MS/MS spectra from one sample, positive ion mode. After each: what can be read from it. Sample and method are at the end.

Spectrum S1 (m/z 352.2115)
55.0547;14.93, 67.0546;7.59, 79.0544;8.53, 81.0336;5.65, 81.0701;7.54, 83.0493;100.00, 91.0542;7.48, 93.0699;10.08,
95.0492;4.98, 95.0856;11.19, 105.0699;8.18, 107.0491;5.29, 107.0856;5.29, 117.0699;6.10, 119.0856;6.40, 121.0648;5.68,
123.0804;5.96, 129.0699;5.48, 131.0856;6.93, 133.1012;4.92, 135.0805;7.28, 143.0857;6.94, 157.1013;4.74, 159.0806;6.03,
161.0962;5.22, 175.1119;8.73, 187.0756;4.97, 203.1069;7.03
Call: Ion C19H30NO5+, likely [M+NH4]+ of C19H26O5; structure open. RT 229 s.
Possible structures for C19H26O5 [M+NH4]+ (probability): 13% COC(=O)CC1(CC=C(C)CC(=O)C=C(C)C)CC(=O)CCC1=O (in silico); 87% something else
Peaks: 55.0547: C4H7+; 67.0546: C5H7+; 79.0544: C6H7+; 81.0336: C5H5O+; 81.0701: C6H9+; 83.0493: C5H7O+; 91.0542: C7H7+; 93.0699: C7H9+; 95.0492: C6H7O+; 95.0856: C7H11+; 105.0699: C8H9+; 107.0491: C7H7O+; 107.0856: C8H11+; 117.0699: C9H9+; 119.0856: C9H11+; 121.0648: C8H9O+; 123.0804: C8H11O+; 129.0699: C10H9+; 131.0856: C10H11+; 133.1012: C10H13+; 135.0805: C9H11O+; 143.0857: C11H11+; 157.1013: C12H13+; 159.0806: C11H11O+; 161.0962: C11H13O+; 175.1119: C12H15O+; 187.0756: C12H11O2+; 203.1069: C13H15O2+

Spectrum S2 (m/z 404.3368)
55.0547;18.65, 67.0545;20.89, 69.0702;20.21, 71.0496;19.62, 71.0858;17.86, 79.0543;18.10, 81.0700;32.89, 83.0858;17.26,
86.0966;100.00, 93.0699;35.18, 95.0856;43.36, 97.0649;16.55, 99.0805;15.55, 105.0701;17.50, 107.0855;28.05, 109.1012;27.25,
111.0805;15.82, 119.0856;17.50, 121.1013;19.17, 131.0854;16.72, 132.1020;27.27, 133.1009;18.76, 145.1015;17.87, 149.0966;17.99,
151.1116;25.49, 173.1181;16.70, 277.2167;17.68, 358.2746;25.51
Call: Tentative composition C22H46NO5+. RT 242 s.
Peaks: 55.0547: C4H7+; 67.0545: C5H7+; 69.0702: C5H9+; 71.0496: C4H7O+; 71.0858: C5H11+; 79.0543: C6H7+; 81.0700: C6H9+; 83.0858: C6H11+; 93.0699: C7H9+; 95.0856: C7H11+; 97.0649: C6H9O+; 99.0805: C6H11O+; 105.0701: C8H9+; 107.0855: C8H11+; 109.1012: C8H13+; 111.0805: C7H11O+; 119.0856: C9H11+; 121.1013: C9H13+; 131.0854: C10H11+; 133.1009: C10H13+; 145.1015: C11H13+; 149.0966: C10H13O+; 151.1116: C10H15O+; 173.1181: C9H17O3+

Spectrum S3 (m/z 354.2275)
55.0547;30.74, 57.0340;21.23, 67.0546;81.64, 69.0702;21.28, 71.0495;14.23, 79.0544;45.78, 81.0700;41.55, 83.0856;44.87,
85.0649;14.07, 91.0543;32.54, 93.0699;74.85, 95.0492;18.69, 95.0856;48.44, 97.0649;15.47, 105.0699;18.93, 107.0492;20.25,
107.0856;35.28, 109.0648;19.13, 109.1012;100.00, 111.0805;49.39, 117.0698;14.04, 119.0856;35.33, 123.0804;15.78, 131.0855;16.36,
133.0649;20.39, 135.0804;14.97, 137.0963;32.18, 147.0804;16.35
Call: The ion is C19H32NO5+. RT 224 s.
Peaks: 55.0547: C4H7+; 57.0340: C3H5O+; 67.0546: C5H7+; 69.0702: C5H9+; 71.0495: C4H7O+; 79.0544: C6H7+; 81.0700: C6H9+; 83.0856: C6H11+; 85.0649: C5H9O+; 91.0543: C7H7+; 93.0699: C7H9+; 95.0492: C6H7O+; 95.0856: C7H11+; 97.0649: C6H9O+; 105.0699: C8H9+; 107.0492: C7H7O+; 107.0856: C8H11+; 109.0648: C7H9O+; 109.1012: C8H13+; 111.0805: C7H11O+; 117.0698: C9H9+; 119.0856: C9H11+; 123.0804: C8H11O+; 131.0855: C10H11+; 133.0649: C9H9O+; 135.0804: C9H11O+; 137.0963: C9H13O+; 147.0804: C10H11O+

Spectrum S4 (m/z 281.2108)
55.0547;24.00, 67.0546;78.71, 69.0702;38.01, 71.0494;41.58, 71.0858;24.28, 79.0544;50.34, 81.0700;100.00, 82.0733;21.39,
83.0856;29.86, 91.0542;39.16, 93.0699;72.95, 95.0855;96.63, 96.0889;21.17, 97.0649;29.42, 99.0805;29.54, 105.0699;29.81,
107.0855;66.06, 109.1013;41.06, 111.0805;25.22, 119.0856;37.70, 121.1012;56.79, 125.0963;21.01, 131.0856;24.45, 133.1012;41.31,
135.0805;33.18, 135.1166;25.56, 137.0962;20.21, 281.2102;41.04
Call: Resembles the [M+H-H2O]+ spectrum of FA 18:3;O2 (m/z 293.2111); the precursor differs by -C. That gives C17H29O3+. The link is tentative. RT 234 s.
Peaks: 55.0547: C4H7+; 67.0546: C5H7+; 69.0702: C5H9+; 71.0494: C4H7O+; 71.0858: C5H11+; 79.0544: C6H7+; 81.0700: C6H9+; 83.0856: C6H11+; 91.0542: C7H7+; 93.0699: C7H9+; 95.0855: C7H11+; 97.0649: C6H9O+; 99.0805: C6H11O+; 105.0699: C8H9+; 107.0855: C8H11+; 109.1013: C8H13+; 111.0805: C7H11O+; 119.0856: C9H11+; 121.1012: C9H13+; 125.0963: C8H13O+; 131.0856: C10H11+; 133.1012: C10H13+; 135.0805: C9H11O+; 135.1166: C10H15+; 137.0962: C9H13O+; 281.2102: precursor

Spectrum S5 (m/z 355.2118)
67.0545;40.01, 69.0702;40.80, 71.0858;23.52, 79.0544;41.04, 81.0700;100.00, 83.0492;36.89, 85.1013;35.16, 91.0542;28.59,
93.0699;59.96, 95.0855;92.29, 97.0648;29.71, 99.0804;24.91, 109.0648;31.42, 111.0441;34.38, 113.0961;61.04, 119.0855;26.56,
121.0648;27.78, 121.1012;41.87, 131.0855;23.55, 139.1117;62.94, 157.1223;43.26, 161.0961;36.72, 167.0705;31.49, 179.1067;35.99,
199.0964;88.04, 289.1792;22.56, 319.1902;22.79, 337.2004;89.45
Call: The ion is C19H31O6+. RT 213 s.
Peaks: 67.0545: C5H7+; 69.0702: C5H9+; 71.0858: C5H11+; 79.0544: C6H7+; 81.0700: C6H9+; 83.0492: C5H7O+; 85.1013: C6H13+; 91.0542: C7H7+; 93.0699: C7H9+; 95.0855: C7H11+; 97.0648: C6H9O+; 99.0804: C6H11O+; 109.0648: C7H9O+; 111.0441: C6H7O2+; 113.0961: C7H13O+; 119.0855: C9H11+; 121.0648: C8H9O+; 121.1012: C9H13+; 131.0855: C10H11+; 139.1117: C9H15O+; 157.1223: C9H17O2+; 161.0961: C11H13O+; 167.0705: C9H11O3+; 179.1067: C11H15O2+; 199.0964: C10H15O4+; 289.1792: C18H25O3+; 319.1902: C19H27O4+; 337.2004: C19H29O5+

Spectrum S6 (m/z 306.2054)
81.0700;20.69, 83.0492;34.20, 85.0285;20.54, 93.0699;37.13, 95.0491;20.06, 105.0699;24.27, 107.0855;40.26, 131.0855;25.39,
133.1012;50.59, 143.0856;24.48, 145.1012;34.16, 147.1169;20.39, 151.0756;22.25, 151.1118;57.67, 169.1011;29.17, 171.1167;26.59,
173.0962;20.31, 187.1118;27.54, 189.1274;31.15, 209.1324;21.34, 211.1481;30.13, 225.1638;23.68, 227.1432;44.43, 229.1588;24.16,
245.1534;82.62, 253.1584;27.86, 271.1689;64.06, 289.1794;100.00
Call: Tentative composition C18H28NO3+. RT 227 s.
Peaks: 81.0700: C6H9+; 83.0492: C5H7O+; 85.0285: C4H5O2+; 93.0699: C7H9+; 95.0491: C6H7O+; 105.0699: C8H9+; 107.0855: C8H11+; 131.0855: C10H11+; 133.1012: C10H13+; 143.0856: C11H11+; 145.1012: C11H13+; 147.1169: C11H15+; 151.0756: C9H11O2+; 151.1118: C10H15O+; 171.1167: C13H15+; 173.0962: C12H13O+; 187.1118: C13H15O+; 189.1274: C13H17O+; 209.1324: C16H17+; 211.1481: C16H19+; 225.1638: C17H21+; 227.1432: C16H19O+; 229.1588: C16H21O+; 245.1534: C16H21O2+; 253.1584: C18H21O+; 271.1689: C18H23O2+; 289.1794: C18H25O3+

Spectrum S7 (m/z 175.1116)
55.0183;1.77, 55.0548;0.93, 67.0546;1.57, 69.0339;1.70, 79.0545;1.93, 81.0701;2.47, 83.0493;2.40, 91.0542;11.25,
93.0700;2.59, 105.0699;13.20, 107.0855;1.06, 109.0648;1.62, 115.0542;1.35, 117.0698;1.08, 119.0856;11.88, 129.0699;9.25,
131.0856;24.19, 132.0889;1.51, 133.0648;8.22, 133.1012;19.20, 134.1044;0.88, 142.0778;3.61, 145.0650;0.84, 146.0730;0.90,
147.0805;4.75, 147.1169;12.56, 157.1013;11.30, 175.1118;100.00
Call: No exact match. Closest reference: Dihydrojasmonic Acid, CCCCCC1C(=O)CCC1CC(=O)O ([M+H-2H2O]+ 177.1274), shifted by -2.0157 (-H2). That gives C12H15O+. Treat the relationship as a lead only. RT 232 s.
Peaks: 55.0183: C3H3O+; 55.0548: C4H7+; 67.0546: C5H7+; 69.0339: C4H5O+; 79.0545: C6H7+; 81.0701: C6H9+; 83.0493: C5H7O+; 91.0542: C7H7+; 93.0700: C7H9+; 105.0699: C8H9+; 107.0855: C8H11+; 109.0648: C7H9O+; 115.0542: C9H7+; 117.0698: C9H9+; 119.0856: C9H11+; 129.0699: C10H9+; 131.0856: C10H11+; 133.0648: C9H9O+; 133.1012: C10H13+; 142.0778: C11H10+•; 147.0805: C10H11O+; 147.1169: C11H15+; 157.1013: C12H13+; 175.1118: precursor

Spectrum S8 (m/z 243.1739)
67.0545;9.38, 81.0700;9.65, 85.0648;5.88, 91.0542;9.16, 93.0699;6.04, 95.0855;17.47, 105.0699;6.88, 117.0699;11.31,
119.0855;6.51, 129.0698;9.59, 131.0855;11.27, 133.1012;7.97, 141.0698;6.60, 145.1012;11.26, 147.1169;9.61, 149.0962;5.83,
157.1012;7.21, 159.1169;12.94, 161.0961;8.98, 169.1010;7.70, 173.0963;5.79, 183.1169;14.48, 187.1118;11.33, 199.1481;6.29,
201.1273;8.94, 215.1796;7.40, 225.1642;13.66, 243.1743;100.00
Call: The ion is C17H23O+. RT 221 s.
Peaks: 67.0545: C5H7+; 81.0700: C6H9+; 85.0648: C5H9O+; 91.0542: C7H7+; 93.0699: C7H9+; 95.0855: C7H11+; 105.0699: C8H9+; 117.0699: C9H9+; 119.0855: C9H11+; 129.0698: C10H9+; 131.0855: C10H11+; 133.1012: C10H13+; 141.0698: C11H9+; 145.1012: C11H13+; 147.1169: C11H15+; 149.0962: C10H13O+; 157.1012: C12H13+; 159.1169: C12H15+; 161.0961: C11H13O+; 169.1010: C13H13+; 173.0963: C12H13O+; 183.1169: C14H15+; 187.1118: C13H15O+; 199.1481: C15H19+; 201.1273: C14H17O+; 215.1796: C16H23+; 225.1642: C17H21+; 243.1743: precursor

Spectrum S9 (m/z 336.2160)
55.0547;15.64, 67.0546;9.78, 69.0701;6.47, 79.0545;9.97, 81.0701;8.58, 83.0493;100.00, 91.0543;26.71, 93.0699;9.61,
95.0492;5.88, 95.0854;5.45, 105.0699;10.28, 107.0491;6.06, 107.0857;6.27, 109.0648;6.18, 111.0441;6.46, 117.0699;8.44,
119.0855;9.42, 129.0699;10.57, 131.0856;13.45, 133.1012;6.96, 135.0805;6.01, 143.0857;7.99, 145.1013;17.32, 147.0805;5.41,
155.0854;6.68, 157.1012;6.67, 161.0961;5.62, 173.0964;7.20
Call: Ion C19H30NO4+, likely [M+NH4]+ of C19H26O4; structure open. RT 253 s.
Peaks: 55.0547: C4H7+; 67.0546: C5H7+; 69.0701: C5H9+; 79.0545: C6H7+; 81.0701: C6H9+; 83.0493: C5H7O+; 91.0543: C7H7+; 93.0699: C7H9+; 95.0492: C6H7O+; 95.0854: C7H11+; 105.0699: C8H9+; 107.0491: C7H7O+; 107.0857: C8H11+; 109.0648: C7H9O+; 111.0441: C6H7O2+; 117.0699: C9H9+; 119.0855: C9H11+; 129.0699: C10H9+; 131.0856: C10H11+; 133.1012: C10H13+; 135.0805: C9H11O+; 143.0857: C11H11+; 145.1013: C11H13+; 147.0805: C10H11O+; 155.0854: C12H11+; 157.1012: C12H13+; 161.0961: C11H13O+; 173.0964: C12H13O+

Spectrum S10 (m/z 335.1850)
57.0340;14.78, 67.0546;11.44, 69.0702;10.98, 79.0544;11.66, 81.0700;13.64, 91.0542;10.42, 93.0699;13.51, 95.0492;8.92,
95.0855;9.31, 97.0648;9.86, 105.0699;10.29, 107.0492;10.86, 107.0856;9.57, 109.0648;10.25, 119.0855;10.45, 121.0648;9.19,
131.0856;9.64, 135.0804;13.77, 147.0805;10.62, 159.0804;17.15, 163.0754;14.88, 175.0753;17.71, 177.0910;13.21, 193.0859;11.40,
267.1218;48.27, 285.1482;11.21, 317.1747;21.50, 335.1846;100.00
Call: The ion is C19H27O5+. RT 218 s.
Peaks: 57.0340: C3H5O+; 67.0546: C5H7+; 69.0702: C5H9+; 79.0544: C6H7+; 81.0700: C6H9+; 91.0542: C7H7+; 93.0699: C7H9+; 95.0492: C6H7O+; 95.0855: C7H11+; 97.0648: C6H9O+; 105.0699: C8H9+; 107.0492: C7H7O+; 107.0856: C8H11+; 109.0648: C7H9O+; 119.0855: C9H11+; 121.0648: C8H9O+; 131.0856: C10H11+; 135.0804: C9H11O+; 147.0805: C10H11O+; 159.0804: C11H11O+; 163.0754: C10H11O2+; 175.0753: C11H11O2+; 177.0910: C11H13O2+; 193.0859: C11H13O3+; 267.1218: C14H19O5+; 285.1482: C18H21O3+; 317.1747: C19H25O4+; 335.1846: precursor

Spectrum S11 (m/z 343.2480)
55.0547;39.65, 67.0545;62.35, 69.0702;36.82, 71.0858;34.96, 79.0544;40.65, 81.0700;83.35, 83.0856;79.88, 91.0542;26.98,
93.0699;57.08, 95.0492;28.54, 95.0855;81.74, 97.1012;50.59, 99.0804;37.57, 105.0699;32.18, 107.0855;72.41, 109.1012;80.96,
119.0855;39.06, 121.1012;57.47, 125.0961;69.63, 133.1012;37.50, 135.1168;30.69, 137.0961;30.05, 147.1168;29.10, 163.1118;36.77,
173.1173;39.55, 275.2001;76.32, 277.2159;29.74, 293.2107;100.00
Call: Level 3: related to FA 18:2;O, with +CH2O2 (+46.0055 Da). Ion C19H35O5+, neutral C19H34O5. The scaffold is a hypothesis. RT 254 s.
Peaks: 55.0547: C4H7+; 67.0545: C5H7+; 69.0702: C5H9+; 71.0858: C5H11+; 79.0544: C6H7+; 81.0700: C6H9+; 83.0856: C6H11+; 91.0542: C7H7+; 93.0699: C7H9+; 95.0855: C7H11+; 97.1012: C7H13+; 99.0804: C6H11O+; 105.0699: C8H9+; 107.0855: C8H11+; 109.1012: C8H13+; 119.0855: C9H11+; 121.1012: C9H13+; 125.0961: C8H13O+; 133.1012: C10H13+; 135.1168: C10H15+; 147.1168: C11H15+

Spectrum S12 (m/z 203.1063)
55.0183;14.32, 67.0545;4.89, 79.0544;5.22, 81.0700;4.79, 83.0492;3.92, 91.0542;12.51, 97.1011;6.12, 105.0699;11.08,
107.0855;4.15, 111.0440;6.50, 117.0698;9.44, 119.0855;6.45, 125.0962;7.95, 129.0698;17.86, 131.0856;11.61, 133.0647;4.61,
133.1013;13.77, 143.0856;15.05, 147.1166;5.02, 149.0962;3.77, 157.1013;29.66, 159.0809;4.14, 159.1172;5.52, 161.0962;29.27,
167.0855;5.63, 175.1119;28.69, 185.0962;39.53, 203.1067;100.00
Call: The ion is C13H15O2+. RT 221 s.
Peaks: 55.0183: C3H3O+; 67.0545: C5H7+; 79.0544: C6H7+; 81.0700: C6H9+; 83.0492: C5H7O+; 91.0542: C7H7+; 105.0699: C8H9+; 107.0855: C8H11+; 111.0440: C6H7O2+; 117.0698: C9H9+; 119.0855: C9H11+; 129.0698: C10H9+; 131.0856: C10H11+; 133.0647: C9H9O+; 133.1013: C10H13+; 143.0856: C11H11+; 147.1166: C11H15+; 149.0962: C10H13O+; 157.1013: C12H13+; 159.0809: C11H11O+; 159.1172: C12H15+; 161.0962: C11H13O+; 167.0855: C13H11+; 175.1119: C12H15O+; 185.0962: C13H13O+; 203.1067: precursor

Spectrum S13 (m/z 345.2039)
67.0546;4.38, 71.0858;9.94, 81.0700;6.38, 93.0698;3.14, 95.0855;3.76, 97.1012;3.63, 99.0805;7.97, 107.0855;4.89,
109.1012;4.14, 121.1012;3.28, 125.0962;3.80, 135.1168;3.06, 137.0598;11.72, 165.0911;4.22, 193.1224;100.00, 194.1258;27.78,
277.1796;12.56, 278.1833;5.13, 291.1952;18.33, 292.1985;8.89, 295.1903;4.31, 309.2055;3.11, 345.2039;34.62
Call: The ion is C19H30NaO4+. This ion alone may not settle the call. RT 247 s.
Peaks: 67.0546: C5H7+; 71.0858: C5H11+; 81.0700: C6H9+; 99.0805: C6H11O+; 107.0855: C8H11+; 109.1012: C8H13+; 137.0598: C8H9O2+; 165.0911: C10H13O2+; 193.1224: C12H17O2+; 277.1796: C17H25O3+; 291.1952: C18H27O3+; 295.1903: C17H27O4+; 345.2039: precursor

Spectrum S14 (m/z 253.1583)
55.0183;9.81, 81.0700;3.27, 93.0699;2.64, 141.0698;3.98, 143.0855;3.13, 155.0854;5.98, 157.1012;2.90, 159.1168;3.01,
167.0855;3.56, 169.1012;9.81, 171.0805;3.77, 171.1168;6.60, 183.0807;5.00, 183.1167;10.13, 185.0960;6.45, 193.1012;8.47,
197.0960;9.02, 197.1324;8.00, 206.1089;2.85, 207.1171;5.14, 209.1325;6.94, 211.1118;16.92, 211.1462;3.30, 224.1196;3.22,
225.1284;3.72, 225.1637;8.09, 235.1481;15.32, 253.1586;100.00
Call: The ion is C18H21O+. RT 220 s.
Peaks: 55.0183: C3H3O+; 81.0700: C6H9+; 93.0699: C7H9+; 141.0698: C11H9+; 143.0855: C11H11+; 155.0854: C12H11+; 157.1012: C12H13+; 159.1168: C12H15+; 167.0855: C13H11+; 169.1012: C13H13+; 171.0805: C12H11O+; 171.1168: C13H15+; 183.0807: C13H11O+; 183.1167: C14H15+; 185.0960: C13H13O+; 193.1012: C15H13+; 197.0960: C14H13O+; 197.1324: C15H17+; 206.1089: C16H14+•; 207.1171: C16H15+; 209.1325: C16H17+; 211.1118: C15H15O+; 224.1196: C16H16O+•; 225.1284: C16H17O+; 225.1637: C17H21+; 235.1481: C18H19+; 253.1586: precursor

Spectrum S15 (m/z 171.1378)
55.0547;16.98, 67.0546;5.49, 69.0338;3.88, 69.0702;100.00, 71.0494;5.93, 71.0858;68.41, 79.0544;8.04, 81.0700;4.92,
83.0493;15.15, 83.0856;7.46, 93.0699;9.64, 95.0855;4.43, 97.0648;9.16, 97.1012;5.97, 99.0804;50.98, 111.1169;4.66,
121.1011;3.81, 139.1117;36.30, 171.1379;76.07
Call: The ion is C10H19O2+. RT 223 s.
Peaks: 55.0547: C4H7+; 67.0546: C5H7+; 69.0702: C5H9+; 71.0494: C4H7O+; 71.0858: C5H11+; 79.0544: C6H7+; 81.0700: C6H9+; 83.0493: C5H7O+; 83.0856: C6H11+; 93.0699: C7H9+; 95.0855: C7H11+; 97.0648: C6H9O+; 97.1012: C7H13+; 99.0804: C6H11O+; 111.1169: C8H15+; 139.1117: C9H15O+; 171.1379: precursor

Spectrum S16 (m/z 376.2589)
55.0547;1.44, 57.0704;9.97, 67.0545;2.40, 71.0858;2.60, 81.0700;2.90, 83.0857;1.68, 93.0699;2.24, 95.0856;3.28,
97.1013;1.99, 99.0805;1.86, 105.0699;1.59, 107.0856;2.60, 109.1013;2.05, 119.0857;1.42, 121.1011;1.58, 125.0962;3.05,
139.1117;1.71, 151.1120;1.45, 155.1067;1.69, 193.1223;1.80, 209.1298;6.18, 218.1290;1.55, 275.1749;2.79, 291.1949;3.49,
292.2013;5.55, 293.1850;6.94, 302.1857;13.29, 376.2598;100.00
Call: Tentative composition C21H34N3O3+. RT 225 s.
Peaks: 55.0547: C4H7+; 57.0704: C4H9+; 67.0545: C5H7+; 71.0858: C5H11+; 81.0700: C6H9+; 83.0857: C6H11+; 93.0699: C7H9+; 95.0856: C7H11+; 97.1013: C7H13+; 99.0805: C6H11O+; 105.0699: C8H9+; 107.0856: C8H11+; 109.1013: C8H13+; 119.0857: C9H11+; 121.1011: C9H13+; 125.0962: C8H13O+; 139.1117: C9H15O+; 151.1120: C10H15O+; 155.1067: C9H15O2+; 193.1223: C12H17O2+; 209.1298: C11H17N2O2+; 218.1290: C12H16N3O+; 275.1749: C16H23N2O2+; 291.1949: C18H27O3+; 292.2013: C16H26N3O2+; 293.1850: C16H25N2O3+; 302.1857: C17H24N3O2+; 376.2598: precursor

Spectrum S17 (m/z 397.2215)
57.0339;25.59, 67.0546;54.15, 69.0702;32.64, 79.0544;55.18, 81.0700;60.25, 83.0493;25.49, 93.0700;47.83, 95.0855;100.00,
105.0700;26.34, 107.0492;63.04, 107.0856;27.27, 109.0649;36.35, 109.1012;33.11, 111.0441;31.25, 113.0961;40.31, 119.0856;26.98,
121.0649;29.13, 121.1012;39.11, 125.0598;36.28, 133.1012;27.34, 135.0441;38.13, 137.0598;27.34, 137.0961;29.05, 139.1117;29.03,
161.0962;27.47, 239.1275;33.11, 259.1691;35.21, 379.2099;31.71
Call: Ion C21H33O7+, likely [M+H]+ of C21H32O7; structure open. RT 211 s.
Peaks: 57.0339: C3H5O+; 67.0546: C5H7+; 69.0702: C5H9+; 79.0544: C6H7+; 81.0700: C6H9+; 83.0493: C5H7O+; 93.0700: C7H9+; 95.0855: C7H11+; 105.0700: C8H9+; 107.0492: C7H7O+; 107.0856: C8H11+; 109.0649: C7H9O+; 109.1012: C8H13+; 111.0441: C6H7O2+; 113.0961: C7H13O+; 119.0856: C9H11+; 121.0649: C8H9O+; 121.1012: C9H13+; 125.0598: C7H9O2+; 133.1012: C10H13+; 135.0441: C8H7O2+; 137.0598: C8H9O2+; 137.0961: C9H13O+; 139.1117: C9H15O+; 161.0962: C11H13O+; 239.1275: C13H19O4+; 259.1691: C17H23O2+; 379.2099: C21H31O6+

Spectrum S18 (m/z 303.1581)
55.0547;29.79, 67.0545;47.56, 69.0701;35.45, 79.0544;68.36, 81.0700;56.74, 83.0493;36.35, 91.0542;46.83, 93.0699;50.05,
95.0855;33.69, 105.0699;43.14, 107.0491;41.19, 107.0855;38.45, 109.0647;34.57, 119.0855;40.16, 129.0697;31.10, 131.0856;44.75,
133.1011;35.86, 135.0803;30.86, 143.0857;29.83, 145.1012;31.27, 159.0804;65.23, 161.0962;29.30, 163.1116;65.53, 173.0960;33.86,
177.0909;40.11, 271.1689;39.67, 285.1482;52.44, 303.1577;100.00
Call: The ion is C18H23O4+. RT 216 s.
Peaks: 55.0547: C4H7+; 67.0545: C5H7+; 69.0701: C5H9+; 79.0544: C6H7+; 81.0700: C6H9+; 83.0493: C5H7O+; 91.0542: C7H7+; 93.0699: C7H9+; 95.0855: C7H11+; 105.0699: C8H9+; 107.0491: C7H7O+; 107.0855: C8H11+; 109.0647: C7H9O+; 119.0855: C9H11+; 129.0697: C10H9+; 131.0856: C10H11+; 133.1011: C10H13+; 135.0803: C9H11O+; 143.0857: C11H11+; 145.1012: C11H13+; 159.0804: C11H11O+; 161.0962: C11H13O+; 163.1116: C11H15O+; 173.0960: C12H13O+; 177.0909: C11H13O2+; 285.1482: C18H21O3+; 303.1577: precursor

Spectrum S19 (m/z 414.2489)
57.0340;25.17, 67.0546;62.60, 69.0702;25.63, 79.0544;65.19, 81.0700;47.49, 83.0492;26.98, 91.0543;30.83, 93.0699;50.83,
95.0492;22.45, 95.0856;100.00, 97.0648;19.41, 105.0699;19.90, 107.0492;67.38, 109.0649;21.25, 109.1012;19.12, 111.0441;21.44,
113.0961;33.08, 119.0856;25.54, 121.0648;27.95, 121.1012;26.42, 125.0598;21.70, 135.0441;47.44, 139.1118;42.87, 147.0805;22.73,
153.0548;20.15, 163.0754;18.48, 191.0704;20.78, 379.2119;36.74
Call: Ion C21H36NO7+, likely [M+NH4]+ of C21H32O7; structure open. RT 211 s.
Peaks: 57.0340: C3H5O+; 67.0546: C5H7+; 69.0702: C5H9+; 79.0544: C6H7+; 81.0700: C6H9+; 83.0492: C5H7O+; 91.0543: C7H7+; 93.0699: C7H9+; 95.0492: C6H7O+; 95.0856: C7H11+; 97.0648: C6H9O+; 105.0699: C8H9+; 107.0492: C7H7O+; 109.0649: C7H9O+; 109.1012: C8H13+; 111.0441: C6H7O2+; 113.0961: C7H13O+; 119.0856: C9H11+; 121.0648: C8H9O+; 121.1012: C9H13+; 125.0598: C7H9O2+; 135.0441: C8H7O2+; 139.1118: C9H15O+; 147.0805: C10H11O+; 153.0548: C8H9O3+; 163.0754: C10H11O2+; 191.0704: C11H11O3+; 379.2119: C21H31O6+

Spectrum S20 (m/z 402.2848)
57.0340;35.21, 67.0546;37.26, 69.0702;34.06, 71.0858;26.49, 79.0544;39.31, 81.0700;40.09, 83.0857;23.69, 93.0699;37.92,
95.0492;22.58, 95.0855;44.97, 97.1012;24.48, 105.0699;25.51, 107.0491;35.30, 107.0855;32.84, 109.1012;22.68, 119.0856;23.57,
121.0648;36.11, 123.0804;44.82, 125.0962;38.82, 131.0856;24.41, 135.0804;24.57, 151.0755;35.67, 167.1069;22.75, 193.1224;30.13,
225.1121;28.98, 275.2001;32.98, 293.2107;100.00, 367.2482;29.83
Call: Ion C21H40NO6+, likely [M+NH4]+ of C21H36O6; structure open. RT 229 s.
Peaks: 57.0340: C3H5O+; 67.0546: C5H7+; 69.0702: C5H9+; 71.0858: C5H11+; 79.0544: C6H7+; 81.0700: C6H9+; 83.0857: C6H11+; 93.0699: C7H9+; 95.0492: C6H7O+; 95.0855: C7H11+; 97.1012: C7H13+; 105.0699: C8H9+; 107.0491: C7H7O+; 107.0855: C8H11+; 109.1012: C8H13+; 119.0856: C9H11+; 121.0648: C8H9O+; 123.0804: C8H11O+; 125.0962: C8H13O+; 131.0856: C10H11+; 135.0804: C9H11O+; 151.0755: C9H11O2+; 167.1069: C10H15O2+; 193.1224: C12H17O2+; 275.2001: C18H27O2+; 293.2107: C18H29O3+; 367.2482: C21H35O5+

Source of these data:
Source given for the study: environmental samples
Instrument: Q Exactive
Preparation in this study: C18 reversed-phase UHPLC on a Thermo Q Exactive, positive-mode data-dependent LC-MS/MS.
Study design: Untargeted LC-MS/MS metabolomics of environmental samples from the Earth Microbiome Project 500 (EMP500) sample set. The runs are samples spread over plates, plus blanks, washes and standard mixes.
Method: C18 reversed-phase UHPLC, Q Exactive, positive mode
Dataset: EMP 500 Metabolomics
Repository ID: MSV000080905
